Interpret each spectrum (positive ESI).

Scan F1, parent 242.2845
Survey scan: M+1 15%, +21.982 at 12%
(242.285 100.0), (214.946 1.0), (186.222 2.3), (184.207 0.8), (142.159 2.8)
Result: [M]+ of C16H36N: Tetrabutylammonium, CCCC[N+](CCCC)(CCCC)CCCC, or an isomer much like it. Likely class: Organonitrogen compounds. tR 787 s.
Peak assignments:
242.285 C16H36N+ (precursor)
186.222 C12H28N+ loss of C4H8
184.207 C12H26N+ loss of C4H10
142.159 C9H20N+
Structure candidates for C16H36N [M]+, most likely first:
Tetrabutylammonium, CCCC[N+](CCCC)(CCCC)CCCC (45%)
something else (55%)

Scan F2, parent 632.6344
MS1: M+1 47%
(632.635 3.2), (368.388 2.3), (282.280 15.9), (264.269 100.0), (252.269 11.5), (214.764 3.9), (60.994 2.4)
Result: Lipid: Cer 18:1;O2/24:0 (C42H83NO3, [M+H-H2O]+). tR 781 s.
Peak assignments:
632.635 C42H82NO2+ (precursor)
282.280 C18H36NO+
264.269 C18H34N+
252.269 C17H34N+

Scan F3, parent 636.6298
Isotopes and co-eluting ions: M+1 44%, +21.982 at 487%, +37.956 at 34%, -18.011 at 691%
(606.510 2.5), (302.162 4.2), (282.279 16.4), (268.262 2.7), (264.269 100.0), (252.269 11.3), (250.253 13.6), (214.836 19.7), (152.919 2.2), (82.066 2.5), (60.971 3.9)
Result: ceramide; Cer 18:1;O2/23:0; C41H81NO3; [M+H]+. tR 761 s.
Peak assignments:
264.269 C18H34N+
252.269 C17H34N+
250.253 C17H32N+

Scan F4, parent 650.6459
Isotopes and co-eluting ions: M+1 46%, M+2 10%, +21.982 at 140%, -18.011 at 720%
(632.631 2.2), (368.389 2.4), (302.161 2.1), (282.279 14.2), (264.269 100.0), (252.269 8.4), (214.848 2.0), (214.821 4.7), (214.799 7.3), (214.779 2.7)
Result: Head-group and chain ions give ceramide: Cer 18:1;O2/24:0, C42H83NO3, [M+H]+. tR 774 s.
Peak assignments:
282.279 C18H36NO+
264.269 C18H34N+
252.269 C17H34N+

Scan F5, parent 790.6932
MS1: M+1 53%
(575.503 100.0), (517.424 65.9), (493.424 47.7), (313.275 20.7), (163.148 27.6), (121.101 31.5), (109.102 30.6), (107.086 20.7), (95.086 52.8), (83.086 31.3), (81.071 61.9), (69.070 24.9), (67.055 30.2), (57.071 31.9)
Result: [M+NH4]+ of TG 46:3, C49H88O6 (rule-based lipid annotation). tR 802 s.
Peak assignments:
575.503 C37H67O4+
313.275 C19H37O3+
163.148 C12H19+
121.101 C9H13+
109.102 C8H13+
107.086 C8H11+
95.086 C7H11+
83.086 C6H11+
81.071 C6H9+
69.070 C5H9+
67.055 C5H7+
57.071 C4H9+

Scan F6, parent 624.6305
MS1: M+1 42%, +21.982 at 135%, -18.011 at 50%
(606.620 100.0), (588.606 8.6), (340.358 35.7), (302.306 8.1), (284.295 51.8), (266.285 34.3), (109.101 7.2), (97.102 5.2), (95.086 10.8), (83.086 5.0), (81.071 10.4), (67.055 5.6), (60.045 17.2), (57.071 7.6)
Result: Cer 40:0;O2, C40H81NO3, [M+H]+ (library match). Belongs to ceramide. tR 758 s.
Peak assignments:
606.620 C40H80NO2+ loss of H2O
340.358 C22H46NO+
302.306 C18H40NO2+
284.295 C18H38NO+
266.285 C18H36N+
109.101 C8H13+
97.102 C7H13+
95.086 C7H11+

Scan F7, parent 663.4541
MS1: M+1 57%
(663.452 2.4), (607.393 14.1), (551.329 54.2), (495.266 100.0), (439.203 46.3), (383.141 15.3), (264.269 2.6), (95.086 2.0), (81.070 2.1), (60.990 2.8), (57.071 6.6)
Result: Putatively Tris(2,4-di-tert-butylphenyl)phosphate (C42H63O4P, [M+H]+): CC(C)(C)c1ccc(OP(=O)(Oc2ccc(C(C)(C)C)cc2C(C)(C)C)Oc2ccc(C(C)(C)C)cc2C(C)(C)C)c(C(C)(C)C)c1. Belongs to Organic phosphoric acids and derivatives. tR 757 s.
Peak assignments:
663.452 C42H64O4P+ (precursor)
607.393 C38H56O4P+ loss of C4H8
551.329 C34H48O4P+
495.266 C30H40O4P+
439.203 C26H32O4P+
383.141 C22H24O4P+

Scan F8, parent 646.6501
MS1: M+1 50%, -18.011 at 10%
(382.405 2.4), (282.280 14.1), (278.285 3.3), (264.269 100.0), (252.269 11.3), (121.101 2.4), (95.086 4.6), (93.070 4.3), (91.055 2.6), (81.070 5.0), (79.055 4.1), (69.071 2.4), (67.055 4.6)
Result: ceramide; Cer 18:1;O2/25:0; C43H85NO3; [M+H-H2O]+. Double-bond positions are not determined. tR 784 s.
Peak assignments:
282.280 C18H36NO+
264.269 C18H34N+
252.269 C17H34N+
95.086 C7H11+
93.070 C7H9+
81.070 C6H9+
79.055 C6H7+
67.055 C5H7+

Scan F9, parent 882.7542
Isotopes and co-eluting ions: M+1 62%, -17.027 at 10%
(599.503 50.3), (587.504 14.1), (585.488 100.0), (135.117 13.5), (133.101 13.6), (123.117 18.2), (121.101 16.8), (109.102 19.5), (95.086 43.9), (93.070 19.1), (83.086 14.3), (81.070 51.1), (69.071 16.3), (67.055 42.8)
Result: Level 3: TG 53:6 | C56H96O6 | [M+NH4]+. tR 814 s.
Peak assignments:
599.503 C39H67O4+
587.504 C38H67O4+
585.488 C38H65O4+
135.117 C10H15+
133.101 C10H13+
123.117 C9H15+
121.101 C9H13+
109.102 C8H13+
95.086 C7H11+
93.070 C7H9+
83.086 C6H11+
81.070 C6H9+
69.071 C5H9+
67.055 C5H7+

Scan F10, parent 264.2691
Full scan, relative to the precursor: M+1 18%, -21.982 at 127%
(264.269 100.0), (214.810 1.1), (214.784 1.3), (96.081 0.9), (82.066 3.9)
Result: The ion is C18H34N+. tR 752 s.
Peak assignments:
264.269 C18H34N+ (precursor)
96.081 C6H10N+
82.066 C5H8N+

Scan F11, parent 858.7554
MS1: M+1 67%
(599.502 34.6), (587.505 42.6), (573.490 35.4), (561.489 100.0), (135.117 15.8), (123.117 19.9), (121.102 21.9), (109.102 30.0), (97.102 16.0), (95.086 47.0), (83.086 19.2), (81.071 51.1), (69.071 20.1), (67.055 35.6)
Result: Lipid: TG 51:4 (C54H96O6, [M+NH4]+). tR 832 s.
Peak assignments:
587.505 C38H67O4+
573.490 C37H65O4+
561.489 C36H65O4+
135.117 C10H15+
123.117 C9H15+
121.102 C9H13+
109.102 C8H13+
97.102 C7H13+
95.086 C7H11+
83.086 C6H11+
81.071 C6H9+
69.071 C5H9+
67.055 C5H7+

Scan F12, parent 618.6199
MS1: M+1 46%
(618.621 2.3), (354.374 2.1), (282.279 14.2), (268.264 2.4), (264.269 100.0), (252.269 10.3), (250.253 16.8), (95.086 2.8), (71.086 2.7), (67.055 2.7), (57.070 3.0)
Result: Fragments are those of a ceramide. Mass fits Cer 18:1;O2/23:0, C41H81NO3, as [M+H-H2O]+. tR 767 s.
Peak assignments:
618.621 C41H80NO2+ (precursor)
282.279 C18H36NO+
264.269 C18H34N+
252.269 C17H34N+
250.253 C17H32N+

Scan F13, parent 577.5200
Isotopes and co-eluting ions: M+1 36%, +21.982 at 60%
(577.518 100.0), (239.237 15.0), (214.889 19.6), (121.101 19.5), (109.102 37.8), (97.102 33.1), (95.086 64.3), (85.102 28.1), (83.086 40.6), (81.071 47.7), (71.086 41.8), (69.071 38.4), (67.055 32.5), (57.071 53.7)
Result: The ion is C37H69O4+. Likely class: Glycerolipids. tR 754 s.
Peak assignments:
577.518 C37H69O4+ (precursor)
239.237 C16H31O+
121.101 C9H13+
109.102 C8H13+
97.102 C7H13+
95.086 C7H11+
85.102 C6H13+
83.086 C6H11+
81.071 C6H9+
71.086 C5H11+
69.071 C5H9+
67.055 C5H7+
57.071 C4H9+

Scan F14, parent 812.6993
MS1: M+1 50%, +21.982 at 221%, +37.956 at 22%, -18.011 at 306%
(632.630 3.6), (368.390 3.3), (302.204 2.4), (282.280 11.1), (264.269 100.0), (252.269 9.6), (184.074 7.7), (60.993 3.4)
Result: Level 3: HexCer 18:1;O2/24:0 | C48H93NO8 | [M+H]+. Double-bond positions are not determined. tR 750 s.
Peak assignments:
282.280 C18H36NO+
264.269 C18H34N+
252.269 C17H34N+

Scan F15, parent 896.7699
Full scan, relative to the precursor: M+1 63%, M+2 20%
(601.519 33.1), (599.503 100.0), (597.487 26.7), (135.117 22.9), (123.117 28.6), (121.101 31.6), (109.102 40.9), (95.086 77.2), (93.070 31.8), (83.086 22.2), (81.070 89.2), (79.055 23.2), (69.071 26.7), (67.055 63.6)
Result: Lipid: TG 54:6 (C57H98O6, [M+NH4]+). Only the total of carbons and double bonds is known. tR 827 s.
Peak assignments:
601.519 C39H69O4+
597.487 C39H65O4+
135.117 C10H15+
123.117 C9H15+
121.101 C9H13+
109.102 C8H13+
95.086 C7H11+
93.070 C7H9+
83.086 C6H11+
81.070 C6H9+
79.055 C6H7+
69.071 C5H9+
67.055 C5H7+

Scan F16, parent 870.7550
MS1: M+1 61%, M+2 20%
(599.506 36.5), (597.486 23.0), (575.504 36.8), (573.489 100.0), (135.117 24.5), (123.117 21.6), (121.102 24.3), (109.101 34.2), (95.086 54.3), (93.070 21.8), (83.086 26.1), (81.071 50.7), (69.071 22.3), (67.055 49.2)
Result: Lipid: TG 52:5 (C55H96O6, [M+NH4]+). tR 826 s.
Peak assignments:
599.506 C39H67O4+
575.504 C37H67O4+
573.489 C37H65O4+
135.117 C10H15+
123.117 C9H15+
121.102 C9H13+
109.101 C8H13+
95.086 C7H11+
93.070 C7H9+
83.086 C6H11+
81.071 C6H9+
69.071 C5H9+
67.055 C5H7+

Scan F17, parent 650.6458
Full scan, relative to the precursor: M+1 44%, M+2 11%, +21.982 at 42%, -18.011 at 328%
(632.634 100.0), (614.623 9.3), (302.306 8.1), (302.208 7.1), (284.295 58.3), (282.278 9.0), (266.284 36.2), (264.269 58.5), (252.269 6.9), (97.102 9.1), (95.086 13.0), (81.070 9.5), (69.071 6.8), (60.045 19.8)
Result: Lipid: Cer 18:1;O2/24:0 (C42H83NO3, [M+H]+). tR 752 s.
Peak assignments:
632.634 C42H82NO2+ loss of H2O
614.623 C42H80NO+ loss of 2 H2O
302.306 C18H40NO2+
284.295 C18H38NO+
266.284 C18H36N+
264.269 C18H34N+
252.269 C17H34N+
97.102 C7H13+
95.086 C7H11+
81.070 C6H9+
69.071 C5H9+
60.045 C2H6NO+

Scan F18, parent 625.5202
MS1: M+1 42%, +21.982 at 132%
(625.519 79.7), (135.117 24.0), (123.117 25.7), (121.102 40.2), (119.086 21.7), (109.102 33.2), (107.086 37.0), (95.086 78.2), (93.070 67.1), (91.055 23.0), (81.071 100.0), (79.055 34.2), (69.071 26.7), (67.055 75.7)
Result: The ion is C41H69O4+. Likely class: Glycerolipids. tR 804 s.
Peak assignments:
625.519 C41H69O4+ (precursor)
135.117 C10H15+
123.117 C9H15+
121.102 C9H13+
119.086 C9H11+
109.102 C8H13+
107.086 C8H11+
95.086 C7H11+
93.070 C7H9+
91.055 C7H7+
81.071 C6H9+
79.055 C6H7+
69.071 C5H9+
67.055 C5H7+

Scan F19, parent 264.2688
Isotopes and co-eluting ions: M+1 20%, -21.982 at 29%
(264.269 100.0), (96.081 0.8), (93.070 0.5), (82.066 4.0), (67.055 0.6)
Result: The ion is C18H34N+. Possibly formed in the source. tR 777 s.
Peak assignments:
264.269 C18H34N+ (precursor)
96.081 C6H10N+
93.070 C7H9+
82.066 C5H8N+
67.055 C5H7+

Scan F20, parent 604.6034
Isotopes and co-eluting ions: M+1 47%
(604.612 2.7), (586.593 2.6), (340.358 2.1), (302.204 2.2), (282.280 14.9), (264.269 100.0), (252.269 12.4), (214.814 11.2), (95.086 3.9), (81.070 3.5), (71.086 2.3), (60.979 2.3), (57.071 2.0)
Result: Lipid: Cer 18:1;O2/22:0 (C40H79NO3, [M+H-H2O]+). Double-bond positions are not determined. tR 754 s.
Peak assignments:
282.280 C18H36NO+
264.269 C18H34N+
252.269 C17H34N+

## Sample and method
Organism or sample type: Mus musculus
Mass spectrometer: Thermo Q Exactive HF-X Orbitrap
Genotype: p53 K316P mutant
Method: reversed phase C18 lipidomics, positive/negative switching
Strain: C57BL/6J
Extract: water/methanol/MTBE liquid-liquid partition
Material: liver
Sample: chromatography: Reversed phase; Acquity BEH C18 (100 x 2.1mm, 1.7um)
Data set: p53 K316P mutation results in increased liver triglyceride levels and increased rates of de novo lipogenesis.
